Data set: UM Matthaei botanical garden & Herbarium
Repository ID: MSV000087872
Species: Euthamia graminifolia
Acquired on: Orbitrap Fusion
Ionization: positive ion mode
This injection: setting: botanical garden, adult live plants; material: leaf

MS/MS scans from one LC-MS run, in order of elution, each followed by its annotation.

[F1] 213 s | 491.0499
163.039 <15>
218.997 <3>
237.007 <5> "C5H3F2N4O5+"
255.017 <16>
265.002 <15> "C6H3F2N4O6+"
273.029 <8>
283.013 <100>
301.023 <85>
378.028 <3>
445.045 <16> "C16H7F2N8O6+ (loss of CH2O2)"
473.039 <41> "C17H7F2N8O7+ (loss of H2O)"
491.050 <49> "precursor"
Annotation: Precursor ion composition C17H9F2N8O8+; no structure assigned.

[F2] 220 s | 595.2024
163.039 <5>
167.070 <42> "C9H11O3+"
181.049 <59> "C9H9O4+"
183.065 <5> "C9H11O4+"
221.081 <20> "C12H13O4+"
233.081 <18> "C13H13O4+"
249.076 <19> "C13H13O5+"
261.076 <14> "C14H13O5+"
279.087 <6> "C14H15O6+"
325.071 <4>
337.070 <4>
343.045 <5> "C17H11O8+"
379.080 <5>
383.114 <5>
387.144 <4>
397.128 <5> "C22H21O7+"
403.139 <100> "C21H23O8+"
409.092 <5>
415.139 <70> "C22H23O8+"
427.103 <5>
433.152 <28>
439.104 <5>
457.113 <9>
463.091 <6>
481.111 <5>
511.122 <4>
565.192 <18> "C27H33O13+ (loss of CH2O)"
595.197 <24> "precursor"
Annotation: Composition C28H35O14+; not identified further.

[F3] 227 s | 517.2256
51.039 <1>
51.923 <1>
112.100 <2>
151.090 <1>
163.039 <12>
201.037 <3> "C6H10NaO6+"
297.077 <2>
337.162 <11> "C16H26NaO6+"
339.178 <51> "C16H28NaO6+"
339.220 <3>
517.226 <100> "precursor"
Annotation: Ion C22H38NaO12+, likely [M+Na]+ of C22H38O12; structure open.
Ranked candidates for C22H38O12 [M+Na]+: C=CC(C)(CCC=C(C)COC1OC(CO)C(O)C(O)C1O)OC1OC(CO)C(O)C(O)C1O (in silico): 15%; CC(=CCOC1OC(CO)C(O)C(O)C1O)CCC=C(C)COC1OC(CO)C(O)C(O)C1O: 13%; none of these: 72%

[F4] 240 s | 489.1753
85.029 <8> "C4H5O2+"
97.029 <3>
127.040 <2>
131.049 <7> "C9H7O+"
137.060 <100> "C8H9O2+"
147.044 <17> "C9H7O2+"
161.060 <41> "C10H9O2+"
162.068 <4>
163.075 <9> "C10H11O2+"
173.060 <13> "C11H9O2+"
185.060 <4>
203.070 <3>
249.091 <2>
251.106 <3>
265.086 <5> "C17H13O3+"
277.086 <17> "C18H13O3+"
279.101 <6> "C18H15O3+"
291.101 <3>
297.112 <31> "C18H17O4+"
309.112 <14> "C19H17O4+"
Annotation: Composition C25H29O10+; not identified further.

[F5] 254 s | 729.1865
73.029 <5> "C3H5O2+"
85.029 <7> "C4H5O2+"
97.029 <9> "C5H5O2+"
103.055 <2>
115.039 <10> "C5H7O3+"
127.039 <3>
131.049 <27> "C9H7O+"
133.050 <5> "C5H9O4+"
137.060 <2>
145.050 <4> "C6H9O4+"
161.060 <10> "C10H9O2+"
163.039 <3>
163.075 <16> "C10H11O2+"
209.045 <10> "C10H9O5+"
211.060 <3>
229.072 <2>
303.050 <100> "C15H11O7+"
339.124 <3>
Annotation: Composition C31H37O20+; not identified further.

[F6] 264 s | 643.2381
137.060 <2>
149.060 <2>
163.039 <4>
167.070 <100> "C9H11O3+"
173.060 <21> "C11H9O2+"
177.055 <11> "C10H9O3+"
181.050 <63> "C9H9O4+"
181.085 <4>
191.070 <6> "C11H11O3+"
195.065 <3>
203.071 <3>
205.086 <10> "C12H13O3+"
209.081 <11> "C11H13O4+"
233.081 <25> "C13H13O4+"
235.096 <24> "C13H15O4+"
293.081 <2>
325.108 <5> "C19H17O5+"
353.100 <2>
357.133 <26> "C20H21O6+"
367.119 <3>
385.128 <92> "C21H21O7+"
387.144 <21> "C21H23O7+"
399.144 <4>
415.139 <2>
417.154 <29> "C22H25O8+"
421.053 <2>
643.238 <64> "precursor"
Annotation: Composition C33H39O13+; not identified further.

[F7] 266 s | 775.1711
97.029 <7> "C5H5O2+"
161.023 <8> "C9H5O3+"
167.070 <2>
179.034 <85> "C9H7O4+"
247.061 <3>
275.056 <3>
293.065 <82> "C14H13O7+"
303.050 <100> "C15H11O7+"
311.076 <28> "C14H15O8+"
Annotation: Composition C35H35O20+; not identified further.

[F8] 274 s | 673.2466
50.025 <2>
76.959 <2>
163.039 <8>
163.123 <2>
205.047 <38> "C9H10NaO4+"
249.073 <3> "C11H14NaO5+"
250.082 <6> "C11H15NaO5+•"
263.089 <7> "C12H16NaO5+"
271.200 <2>
303.050 <2> "C15H11O7+"
338.215 <2>
415.136 <16> "C20H24NaO8+"
429.153 <14> "C21H26NaO8+"
476.163 <5>
554.991 <2>
636.478 <2>
673.247 <100> "precursor"
Annotation: Ion C32H42NaO14+, likely [M+Na]+ of C32H42O14; structure open.
Ranked candidates for C32H42O14 [M+Na]+: COc1cc(C(O)C(CO)Oc2c(OC)cc(C(O)C(CO)Oc3c(OC)cc(CC(O)CO)cc3OC)cc2OC)ccc1O: 34%; COc1cc(C(O)C(CO)Oc2c(OC)cc(C(O)C(CO)Oc3c(OC)cc(C(C)O)cc3OC)cc2OC)cc(OC)c1O (in silico): 5%; none of these: 61%

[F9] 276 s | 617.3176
95.086 <4> "C7H11+"
107.086 <6> "C8H11+"
109.102 <4> "C8H13+"
113.096 <5> "C7H13O+"
121.101 <9> "C9H13+"
123.081 <4> "C8H11O+"
123.117 <6> "C9H15+"
135.081 <19> "C9H11O+"
137.096 <7> "C9H13O+"
147.117 <4> "C11H15+"
149.096 <9> "C10H13O+"
159.117 <4> "C12H15+"
163.112 <12> "C11H15O+"
165.091 <19> "C10H13O2+"
173.133 <4> "C13H17+"
175.112 <4>
175.149 <4>
199.148 <4> "C15H19+"
215.144 <4> "C15H19O+"
215.179 <6> "C16H23+"
217.158 <4>
233.154 <5> "C15H21O2+"
233.190 <14> "C16H25O+"
245.190 <4> "C17H25O+"
257.190 <19> "C18H25O+"
263.201 <21> "C17H27O2+"
275.201 <69> "C18H27O2+"
293.211 <100> "C18H29O3+"
Annotation: Composition C30H49O13+; not identified further.

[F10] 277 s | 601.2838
163.039 <10>
167.070 <8> "C9H11O3+"
168.073 <4>
201.036 <4> "C6H10NaO6+"
203.053 <11> "C6H12NaO6+"
209.044 <4> "C10H9O5+"
210.047 <2>
257.816 <1>
329.316 <1>
351.180 <1> "C19H27O6+"
355.115 <1>
421.220 <22> "C21H34NaO7+"
423.236 <22> "C21H36NaO7+"
439.232 <1>
601.283 <100> "precursor"
Annotation: Ion C27H46NaO13+, likely [M+Na]+ of C27H46O13; structure open.

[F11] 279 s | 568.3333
71.050 <15> "C4H7O+"
81.070 <22> "C6H9+"
85.029 <24> "C4H5O2+"
95.086 <13> "C7H11+"
97.029 <22> "C5H5O2+"
105.070 <15> "C8H9+"
107.086 <12> "C8H11+"
109.101 <25> "C8H13+"
115.039 <17> "C5H7O3+"
119.086 <58> "C9H11+"
123.117 <17> "C9H15+"
127.039 <18> "C6H7O3+"
127.112 <33> "C8H15O+"
133.050 <37> "C5H9O4+"
133.101 <24> "C10H13+"
135.117 <65> "C10H15+"
143.107 <28> "C8H15O2+"
145.050 <36> "C6H9O4+"
147.117 <20> "C11H15+"
153.128 <13> "C10H17O+"
161.132 <14> "C12H17+"
163.039 <28>
163.060 <19> "C6H11O5+"
203.179 <94> "C15H23+"
221.190 <100> "C15H25O+"
241.070 <13> "C11H13O6+"
259.082 <26> "C11H15O7+"
295.103 <16> "C11H19O9+"
Annotation: Ion C26H50NO12+, likely [M+NH4]+ of C26H46O12; structure open.

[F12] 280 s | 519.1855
85.029 <4> "C4H5O2+"
103.055 <4> "C8H7+"
131.049 <100> "C9H7O+"
135.044 <5> "C8H7O2+"
137.060 <5> "C8H9O2+"
147.044 <6> "C9H7O2+"
161.060 <7> "C10H9O2+"
163.039 <10>
163.075 <60> "C10H11O2+"
164.042 <5>
165.043 <3>
175.076 <2> "C11H11O2+"
177.055 <9> "C10H9O3+"
187.075 <3> "C12H11O2+"
209.045 <3>
293.045 <5>
299.061 <3>
Annotation: Level 3: related to the [M+H-H2O]+ ion of a known compound, COc1ccc(C(OC2OC(CO)C(O)C(O)C2O)C(CO)Oc2ccc(C=CCO)cc2OC)cc1O, with -H2 (-2.0157 Da). That gives C26H31O11+. The link is tentative.

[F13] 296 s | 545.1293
163.039 <100>
209.044 <27> "C10H9O5+"
319.081 <6> "C16H15O7+"
365.087 <10> "C17H17O9+"
545.128 <11> "precursor"
Annotation: Composition C26H25O13+; not identified further. Class: Organooxygen compounds.

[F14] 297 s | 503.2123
81.071 <23> "C6H9+"
85.029 <35> "C4H5O2+"
93.070 <44> "C7H9+"
95.086 <26> "C7H11+"
107.086 <56> "C8H11+"
109.065 <24> "C7H9O+"
113.024 <30> "C5H5O3+"
119.086 <21> "C9H11+"
121.065 <29> "C8H9O+"
133.101 <27> "C10H13+"
135.080 <24> "C9H11O+"
141.018 <24> "C6H5O4+"
143.070 <27> "C7H11O3+"
147.117 <87> "C11H15+"
163.039 <100>
164.042 <27>
165.128 <39> "C11H17O+"
175.112 <40> "C12H15O+"
189.128 <62> "C13H17O+"
193.123 <65> "C12H17O2+"
207.138 <59> "C13H19O2+"
209.045 <56> "C10H9O5+"
217.122 <85> "C14H17O2+"
235.133 <66> "C14H19O3+"
253.144 <38> "C14H21O4+"
309.169 <29> "C17H25O5+"
327.181 <45> "C17H27O6+"
503.212 <54> "precursor"
Annotation: Tentative composition C23H35O12+.

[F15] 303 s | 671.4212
57.071 <9> "C4H9+"
69.071 <11> "C5H9+"
81.071 <25> "C6H9+"
83.086 <16> "C6H11+"
85.029 <21> "C4H5O2+"
95.086 <29> "C7H11+"
97.102 <16> "C7H13+"
109.101 <30> "C8H13+"
111.117 <23> "C8H15+"
123.117 <24> "C9H15+"
125.133 <15> "C9H17+"
127.039 <10> "C6H7O3+"
137.132 <20> "C10H17+"
145.050 <27> "C6H9O4+"
149.133 <35> "C11H17+"
151.148 <16> "C11H19+"
163.039 <7>
163.060 <18> "C6H11O5+"
163.148 <14> "C12H19+"
165.164 <15> "C12H21+"
167.143 <12> "C11H19O+"
179.179 <12> "C13H23+"
193.195 <13> "C14H25+"
219.211 <8> "C16H27+"
249.258 <17> "C18H33+"
275.273 <38> "C20H35+"
293.284 <100> "C20H37O+"
311.295 <20> "C20H39O2+"
Annotation: Ion C32H63O14+, likely [M+H]+ of C32H62O14; structure open.

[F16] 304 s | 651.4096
71.050 <34> "C4H7O+"
85.029 <63> "C4H5O2+"
95.086 <25> "C7H11+"
109.102 <17> "C8H13+"
125.096 <15> "C8H13O+"
129.055 <28> "C6H9O3+"
173.132 <24> "C13H17+"
175.148 <15> "C13H19+"
187.148 <62> "C14H19+"
189.163 <23> "C14H21+"
199.148 <19> "C15H19+"
201.164 <42> "C15H21+"
203.143 <100> "C14H19O+"
205.159 <21> "C14H21O+"
213.164 <15> "C16H21+"
215.179 <20> "C16H23+"
217.159 <25> "C15H21O+"
219.175 <19> "C15H23O+"
405.315 <41>
407.332 <22> "C29H43O+"
423.326 <48> "C29H43O2+"
425.341 <17> "C29H45O2+"
433.310 <23>
439.321 <16> "C29H43O3+"
441.339 <20>
451.321 <72>
469.331 <78> "C30H45O4+"
487.342 <74> "C30H47O5+"
Annotation: Composition C36H59O10+; not identified further.

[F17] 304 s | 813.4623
71.050 <21> "C4H7O+"
85.029 <100> "C4H5O2+"
95.086 <16> "C7H11+"
129.055 <55> "C6H9O3+"
147.065 <39> "C6H11O4+"
173.133 <18> "C13H17+"
187.148 <46> "C14H19+"
189.163 <18> "C14H21+"
199.148 <17> "C15H19+"
201.164 <32> "C15H21+"
203.143 <70> "C14H19O+"
205.159 <12> "C14H21O+"
215.180 <12> "C16H23+"
217.159 <13> "C15H21O+"
217.194 <12> "C16H25+"
219.174 <13> "C15H23O+"
309.118 <16> "C12H21O9+"
405.315 <27> "C29H41O+"
407.332 <20> "C29H43O+"
421.310 <13> "C29H41O2+"
423.326 <38> "C29H43O2+"
425.343 <12> "C29H45O2+"
433.311 <16> "C30H41O2+"
439.320 <14> "C29H43O3+"
441.336 <17> "C29H45O3+"
451.321 <55> "C30H43O3+"
469.332 <62> "C30H45O4+"
487.342 <73> "C30H47O5+"
Annotation: Ion C42H69O15+, likely [M+H]+ of C42H68O15; structure open.

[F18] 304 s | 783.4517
71.050 <22> "C4H7O+"
85.029 <71> "C4H5O2+"
95.086 <20> "C7H11+"
97.029 <44> "C5H5O2+"
115.039 <65> "C5H7O3+"
129.055 <37> "C6H9O3+"
147.065 <19> "C6H11O4+"
173.133 <22> "C13H17+"
187.148 <55> "C14H19+"
189.164 <18> "C14H21+"
199.148 <23> "C15H19+"
201.164 <39> "C15H21+"
203.143 <76> "C14H19O+"
205.159 <22> "C14H21O+"
217.159 <18> "C15H21O+"
225.075 <26> "C11H13O5+"
279.108 <26> "C11H19O8+"
405.315 <34> "C29H41O+"
407.331 <24> "C29H43O+"
423.326 <40> "C29H43O2+"
425.342 <17> "C29H45O2+"
433.311 <20>
439.320 <18> "C29H43O3+"
441.336 <22> "C29H45O3+"
451.321 <72> "C30H43O3+"
469.332 <81> "C30H45O4+"
487.342 <100> "C30H47O5+"
621.229 <17>
Annotation: Ion C41H67O14+, likely [M+H]+ of C41H66O14; structure open.

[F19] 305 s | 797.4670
111.044 <14> "C6H7O2+"
129.055 <26> "C6H9O3+"
147.065 <9> "C6H11O4+"
153.054 <9> "C8H9O3+"
171.065 <9> "C8H11O4+"
173.133 <8> "C13H17+"
187.148 <22> "C14H19+"
199.148 <7> "C15H19+"
201.075 <9> "C9H13O5+"
201.163 <12> "C15H21+"
203.143 <30> "C14H19O+"
215.179 <7> "C16H23+"
239.091 <34> "C12H15O5+"
257.102 <15> "C12H17O6+"
275.112 <22> "C12H19O7+"
293.123 <60> "C12H21O8+"
405.315 <21> "C29H41O+"
407.331 <15> "C29H43O+"
421.310 <9> "C29H41O2+"
423.326 <22> "C29H43O2+"
425.344 <10>
433.310 <11> "C30H41O2+"
439.321 <15> "C29H43O3+"
441.336 <12> "C29H45O3+"
451.320 <49> "C30H43O3+"
469.332 <70> "C30H45O4+"
487.342 <100> "C30H47O5+"
651.411 <19> "C36H59O10+"
Annotation: Ion C42H69O14+, likely [M+H]+ of C42H68O14; structure open.

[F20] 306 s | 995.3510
97.891 <1>
175.037 <15> "C8H8NaO3+"
219.063 <1> "C10H12NaO4+"
351.106 <4> "C15H20NaO8+"
365.121 <3> "C16H22NaO8+"
439.136 <1> "C22H24NaO8+"
440.144 <1>
453.152 <4> "C23H26NaO8+"
467.168 <1> "C24H28NaO8+"
483.161 <1> "C33H23O4+"
585.196 <1>
635.211 <1>
636.215 <1>
637.227 <2>
645.214 <1> "C30H38NaO14+"
649.231 <2>
709.252 <1>
769.265 <1>
783.238 <1>
797.264 <2>
798.269 <7> "C38H47NaO17+•"
833.300 <10> "C42H50NaO16+"
995.352 <100> "precursor"
Annotation: Ion C48H60NaO21+, likely [M+Na]+ of C48H60O21; structure open. Class: Lignan glycosides.
Ranked candidates for C48H60O21 [M+Na]+: COc1cc(C(O)C(CO)Oc2c(OC)cc(C3OCC4C(c5cc(OC)c(OC(CO)C(O)c6ccc(OC7OC(CO)C(O)C(O)C7O)c(OC)c6)c(OC)c5)OCC34)cc2OC)ccc1O (in silico): 8%; COc1cc(C(O)C(CO)Oc2c(OC)cc(C3CC4OC(c5cc(OC)c(OC(CO)C(O)c6ccc(OC7OC(CO)C(O)C(O)C7O)c(OC)c6)c(OC)c5)CC4O3)cc2OC)ccc1O (in silico): 6%; none of these: 86%

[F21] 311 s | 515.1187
161.023 <3>
163.039 <95>
179.034 <10> "C9H7O4+"
251.070 <2>
269.080 <4> "C16H13O4+"
277.049 <3>
279.065 <2>
295.060 <26> "C17H11O5+"
305.044 <2>
313.070 <4>
323.055 <100> "C18H11O6+"
335.076 <3>
341.065 <3>
Annotation: Composition C25H23O12+; not identified further.

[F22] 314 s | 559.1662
57.034 <3>
69.034 <12> "C4H5O+"
73.029 <9> "C3H5O2+"
85.029 <9> "C4H5O2+"
87.045 <18> "C4H7O2+"
97.029 <28> "C5H5O2+"
99.044 <3>
115.039 <40> "C5H7O3+"
117.055 <3>
127.039 <4> "C6H7O3+"
131.034 <2>
133.050 <32> "C5H9O4+"
139.039 <6> "C7H7O3+"
145.050 <4> "C6H9O4+"
157.050 <10> "C7H9O4+"
163.039 <100>
175.061 <2>
181.049 <7> "C9H9O4+"
193.050 <5> "C10H9O4+"
211.060 <5> "C10H11O5+"
229.071 <11> "C10H13O6+"
247.081 <4> "C10H15O7+"
259.060 <18> "C14H11O5+"
277.071 <12> "C14H13O6+"
295.081 <42> "C14H15O7+"
427.125 <10> "C19H23O11+"
497.309 <3>
Annotation: Tentative composition C24H31O15+.
